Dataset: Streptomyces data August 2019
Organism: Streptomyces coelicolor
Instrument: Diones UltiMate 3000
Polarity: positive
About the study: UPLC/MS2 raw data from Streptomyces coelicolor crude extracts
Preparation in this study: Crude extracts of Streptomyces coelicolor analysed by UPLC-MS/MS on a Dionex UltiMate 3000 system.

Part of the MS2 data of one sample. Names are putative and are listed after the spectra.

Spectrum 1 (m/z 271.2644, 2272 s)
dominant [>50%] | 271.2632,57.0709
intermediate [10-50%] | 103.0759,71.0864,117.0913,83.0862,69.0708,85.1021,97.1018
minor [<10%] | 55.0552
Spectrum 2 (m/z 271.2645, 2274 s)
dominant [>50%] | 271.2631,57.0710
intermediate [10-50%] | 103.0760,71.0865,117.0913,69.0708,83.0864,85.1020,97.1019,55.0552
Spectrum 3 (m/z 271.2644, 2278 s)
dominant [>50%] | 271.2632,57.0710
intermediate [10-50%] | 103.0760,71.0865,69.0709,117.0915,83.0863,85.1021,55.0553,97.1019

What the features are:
1 (271.2644): Ion C17H35O2+, likely [M+H]+ of C17H34O2; structure open. Likely class: Fatty Acyls. Confidence 0.99.
Peaks: 55.0552 C4H7+; 57.0709 C4H9+; 69.0708 C5H9+; 71.0864 C5H11+; 83.0862 C6H11+; 85.1021 C6H13+; 97.1018 C7H13+; 103.0759 C5H11O2+; 117.0913 C6H13O2+; 271.2632 C17H35O2+ precursor
Structure candidates for C17H34O2 [M+H]+, most likely first: Methyl hexadecanoate, CCCCCCCCCCCCCCCC(=O)OC: 0.38; not listed: 0.62
2 (271.2645): Ion C17H35O2+, likely [M+H]+ of C17H34O2; structure open. Likely class: Fatty Acyls. Confidence 0.99.
Peaks: 55.0552 C4H7+; 57.0710 C4H9+; 69.0708 C5H9+; 71.0865 C5H11+; 83.0864 C6H11+; 85.1020 C6H13+; 97.1019 C7H13+; 103.0760 C5H11O2+; 117.0913 C6H13O2+; 271.2631 C17H35O2+ precursor
Structure candidates for C17H34O2 [M+H]+, most likely first: Methyl hexadecanoate, CCCCCCCCCCCCCCCC(=O)OC: 0.38; not listed: 0.62
3 (271.2644): Ion C17H35O2+, likely [M+H]+ of C17H34O2; structure open. Likely class: Fatty Acyls. Confidence 0.99.
Peaks: 55.0553 C4H7+; 57.0710 C4H9+; 69.0709 C5H9+; 71.0865 C5H11+; 83.0863 C6H11+; 85.1021 C6H13+; 97.1019 C7H13+; 103.0760 C5H11O2+; 117.0915 C6H13O2+; 271.2632 C17H35O2+ precursor
Structure candidates for C17H34O2 [M+H]+, most likely first: Methyl hexadecanoate, CCCCCCCCCCCCCCCC(=O)OC: 0.38; not listed: 0.62
